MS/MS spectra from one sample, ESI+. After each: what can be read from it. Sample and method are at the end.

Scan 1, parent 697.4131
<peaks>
(121.062,3) (C6H10NaO+)
(123.042,19) (C5H8NaO2+)
(137.057,5) (C6H10NaO2+)
(179.067,4)
(179.105,3) (C9H16NaO2+)
(181.083,5) (C8H14NaO3+)
(197.079,5) (C8H14NaO4+)
(223.094,3) (C10H16NaO4+)
(237.111,5) (C11H18NaO4+)
(308.032,4)
(357.148,16) (C24H21O3+)
(363.694,3)
(425.133,7)
(454.124,4)
(507.015,4)
(686.872,4)
(697.416,100) (precursor)
</peaks>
Ion C35H62NaO12+, likely [M+Na]+ of C35H62O12; structure open. Class: Benzene and substituted derivatives. Another ion of the same compound would help confirm this. (p = 0.93). RT 10.7 min.

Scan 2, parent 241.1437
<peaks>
(81.070,5) (C6H9+)
(93.070,11) (C7H9+)
(95.086,13) (C7H11+)
(105.070,7) (C8H9+)
(107.086,32) (C8H11+)
(109.101,9)
(119.086,19) (C9H11+)
(121.101,100) (C9H13+)
(123.080,16)
(125.096,42)
(133.101,10) (C10H13+)
(135.117,99) (C10H15+)
(145.101,17) (C11H13+)
(153.091,6)
(153.127,13)
(159.117,13) (C12H15+)
(161.096,8) (C11H13O+)
(163.112,51) (C11H15O+)
(165.091,14) (C10H13O2+)
(167.070,9) (C9H11O3+)
(169.086,6) (C9H13O3+)
(177.128,22) (C12H17O+)
(179.107,7) (C11H15O2+)
(181.122,33) (C11H17O2+)
(195.138,8)
(205.122,52) (C13H17O2+)
(223.133,36) (C13H19O3+)
(241.143,66) (precursor)
</peaks>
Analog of 12-hydroxyjasmonic acid (O=C(O)CC1CCC(=O)C1CC=CCCO); mass difference +14.0157, +CH2. So [M+H]+ of C13H20O4. Treat the relationship as a lead only. RT 8.4 min.

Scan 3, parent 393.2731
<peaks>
(81.070,7) (C6H9+)
(95.049,4) (C6H7O+)
(95.085,4) (C7H11+)
(97.065,6) (C6H9O+)
(99.044,4) (C5H7O2+)
(101.059,3) (C5H9O2+)
(107.085,5) (C8H11+)
(109.065,5) (C7H9O+)
(113.060,5) (C6H9O2+)
(119.086,5) (C9H11+)
(121.064,4) (C8H9O+)
(121.101,6) (C9H13+)
(123.080,5)
(133.101,3) (C10H13+)
(135.080,4) (C9H11O+)
(145.101,4) (C11H13+)
(165.090,4) (C10H13O2+)
(169.101,3) (C13H13+)
(170.153,7)
(189.127,4) (C13H17O+)
(198.149,18) (C11H20NO2+)
(203.106,3) (C13H15O2+)
(233.115,4) (C12H18NaO3+)
(319.153,3)
(329.176,4)
(335.183,5)
(375.177,5)
(393.270,100) (precursor)
</peaks>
Ion formula C20H38N2NaO4+; adduct and structure open. Another ion of the same compound would help confirm this. (p = 0.94). RT 8.7 min.

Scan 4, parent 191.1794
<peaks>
(79.054,9) (C6H7+)
(83.086,18) (C6H11+)
(91.054,13) (C7H7+)
(93.070,25) (C7H9+)
(95.086,5) (C7H11+)
(105.070,12) (C8H9+)
(107.086,53) (C8H11+)
(109.064,6)
(109.101,6) (C8H13+)
(119.086,32) (C9H11+)
(121.101,43) (C9H13+)
(131.086,9)
(132.987,8)
(133.101,14) (C10H13+)
(135.081,11)
(135.117,100) (C10H15+)
(137.096,5)
(140.030,6)
(145.101,15)
(149.096,8)
(149.133,16) (C11H17+)
(159.118,5)
(161.132,8) (C12H17+)
(163.111,6)
(168.025,5)
(173.096,7)
(173.133,10)
(191.179,27) (precursor)
</peaks>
Ion formula C14H23+; adduct and structure open. Possibly formed in the source. (p = 1.00). RT 9.6 min.

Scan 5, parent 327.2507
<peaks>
(90.977,5)
(95.016,3)
(95.085,2) (C7H11+)
(97.065,2) (C6H9O+)
(99.044,2) (C5H7O2+)
(107.086,2) (C8H11+)
(109.101,4) (C8H13+)
(113.060,3) (C6H9O2+)
(121.063,8)
(121.101,2) (C9H13+)
(123.042,25)
(123.081,3)
(125.021,8)
(132.987,3)
(137.057,28)
(139.037,2)
(139.073,5) (C6H12NaO2+)
(179.068,5)
(181.084,5)
(191.029,4)
(195.100,3)
(197.079,25)
(211.094,2)
(237.110,6)
(253.105,8)
(253.142,2)
(310.311,8)
(327.251,100) (precursor)
</peaks>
Ion C17H36NaO4+, likely [M+Na]+ of C17H36O4; structure open. Class: Organooxygen compounds. Another ion of the same compound would help confirm this. (p = 0.92). RT 10.7 min.

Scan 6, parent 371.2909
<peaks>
(81.070,6) (C6H9+)
(98.097,26) (C6H12N+)
(99.081,5) (C6H11O+)
(111.117,6) (C8H15+)
(112.112,11) (C7H14N+)
(116.107,6) (C6H14NO+)
(123.042,8)
(128.071,5) (C6H10NO2+)
(129.139,9) (C7H17N2+)
(198.149,25) (C11H20NO2+)
(209.079,5)
(223.094,4)
(225.161,7) (C12H21N2O2+)
(226.144,100) (C12H20NO3+)
(243.171,33) (C12H23N2O3+)
(296.331,5)
(297.335,25)
(299.234,5) (C16H31N2O3+)
(354.265,6) (C20H36NO4+)
(371.288,8) (precursor)
</peaks>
Ion formula C20H39N2O4+; adduct and structure open. (p = 0.96). RT 8.7 min.

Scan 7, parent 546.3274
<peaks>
(97.065,5) (C6H9O+)
(97.101,8) (C7H13+)
(117.055,100) (C5H9O3+)
(121.065,7) (C8H9O+)
(143.107,17) (C8H15O2+)
(161.081,11) (C7H13O4+)
(161.096,19) (C11H13O+)
(165.091,4) (C10H13O2+)
(187.112,5) (C13H15O+)
(189.091,5) (C12H13O2+)
(227.144,11) (C16H19O+)
(245.154,18) (C16H21O2+)
(289.180,30) (C18H25O3+)
(333.206,9)
(377.232,6)
(451.269,7) (C25H39O7+)
(511.292,13) (C27H43O9+)
(546.327,11) (precursor)
</peaks>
Ion C27H48NO10+, likely [M+NH4]+ of C27H44O10; structure open. (p = 0.94). RT 9.2 min.

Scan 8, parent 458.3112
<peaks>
(87.044,77) (C4H7O2+)
(89.060,24)
(93.070,6) (C7H9+)
(103.039,100) (C4H7O3+)
(109.065,14) (C7H9O+)
(121.065,52) (C8H9O+)
(131.070,21) (C6H11O3+)
(133.065,9) (C9H9O+)
(133.086,6)
(135.080,47) (C9H11O+)
(147.065,11) (C6H11O4+)
(147.080,8) (C10H11O+)
(149.096,21) (C10H13O+)
(159.081,10) (C11H11O+)
(161.096,6) (C11H13O+)
(165.091,30) (C10H13O2+)
(177.091,25) (C11H13O2+)
(179.107,22) (C11H15O2+)
(197.117,74) (C11H17O3+)
(209.117,18) (C12H17O3+)
(221.117,6) (C13H17O3+)
(227.128,6) (C12H19O4+)
(233.190,12) (C16H25O+)
(235.118,6) (C10H19O6+)
(265.144,28)
(277.216,10) (C18H29O2+)
(283.154,18) (C15H23O5+)
(329.160,69) (C16H25O7+)
</peaks>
Ion C24H44NO7+, likely [M+NH4]+ of C24H40O7; structure open. (p = 0.83). RT 10.4 min.
Candidates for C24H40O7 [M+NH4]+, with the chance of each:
CC(C)(C)CC(C)(C)c1ccc(OCCOCCOCCOCCOCC(=O)O)cc1 (in silico), p=0.12
CCCCCC(C)(C)c1ccc(OCCOCCOCCOCCOCC(=O)O)cc1, p=0.10
not listed, p=0.78

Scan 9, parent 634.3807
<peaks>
(89.060,6) (C4H9O2+)
(97.065,7) (C6H9O+)
(111.080,5) (C7H11O+)
(117.055,100) (C5H9O3+)
(119.086,8) (C9H11+)
(121.101,6) (C9H13+)
(123.042,5)
(123.080,7)
(127.063,7)
(143.106,5)
(161.082,12) (C7H13O4+)
(161.096,20) (C11H13O+)
(187.112,6) (C13H15O+)
(227.145,9)
(245.154,22) (C16H21O2+)
(254.889,5)
(289.181,27) (C18H25O3+)
(333.205,13) (C20H29O4+)
(634.385,19) (precursor)
</peaks>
Ion C31H56NO12+, likely [M+NH4]+ of C31H52O12; structure open. (p = 0.91). RT 9.2 min.

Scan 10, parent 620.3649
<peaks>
(87.044,24) (C4H7O2+)
(89.060,10) (C4H9O2+)
(95.049,6) (C6H7O+)
(97.101,8) (C7H13+)
(103.039,100) (C4H7O3+)
(103.075,6) (C5H11O2+)
(107.086,5) (C8H11+)
(121.065,5) (C8H9O+)
(131.070,7) (C6H11O3+)
(133.086,12) (C6H13O3+)
(143.107,10) (C8H15O2+)
(147.065,10) (C6H11O4+)
(161.096,31) (C11H13O+)
(175.097,9) (C8H15O4+)
(187.112,10) (C13H15O+)
(189.091,10) (C12H13O2+)
(191.091,5)
(212.119,7)
(215.107,6) (C14H15O2+)
(227.144,23) (C16H19O+)
(245.154,34) (C16H21O2+)
(289.180,48) (C18H25O3+)
(307.189,7)
(333.207,16) (C20H29O4+)
(377.234,14)
(539.321,16) (C29H47O9+)
(585.328,19) (C30H49O11+)
(620.373,20)
</peaks>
Ion C30H54NO12+, likely [M+NH4]+ of C30H50O12; structure open. Class: Benzene and substituted derivatives. (p = 0.96). RT 8.4 min.

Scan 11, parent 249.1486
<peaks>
(81.070,5) (C6H9+)
(85.065,100) (C5H9O+)
(95.085,5) (C7H11+)
(107.049,6) (C7H7O+)
(109.101,5) (C8H13+)
(113.024,7)
(119.086,6) (C9H11+)
(121.101,18) (C9H13+)
(123.080,5)
(135.081,22) (C9H11O+)
(137.133,6)
(147.080,5) (C10H11O+)
(149.060,18) (C9H9O2+)
(151.075,5) (C9H11O2+)
(161.060,4) (C10H9O2+)
(175.076,9) (C11H11O2+)
(175.112,17) (C12H15O+)
(179.070,35) (C10H11O3+)
(185.133,4)
(189.127,8)
(193.086,8) (C11H13O3+)
(203.143,6) (C14H19O+)
(213.128,7) (C15H17O+)
(231.138,94) (C15H19O2+)
</peaks>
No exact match. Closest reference: 9a-hydroxy-3,4a,5-trimethyl-5,6,7,8,8a,9-hexahydro-4H-benzo[f][1]benzofuran-2-one, CC1=C2CC3(C)C(C)CCCC3CC2(O)OC1=O ([M+H-H2O]+ 233.1536), shifted by +15.9949 (+O). That gives C15H21O3+. The formula is firmer than the structure. RT 9.8 min.

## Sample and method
Source given for the study: environmental samples
MS platform: Q Exactive
Setting: dark incubation experiment
Material: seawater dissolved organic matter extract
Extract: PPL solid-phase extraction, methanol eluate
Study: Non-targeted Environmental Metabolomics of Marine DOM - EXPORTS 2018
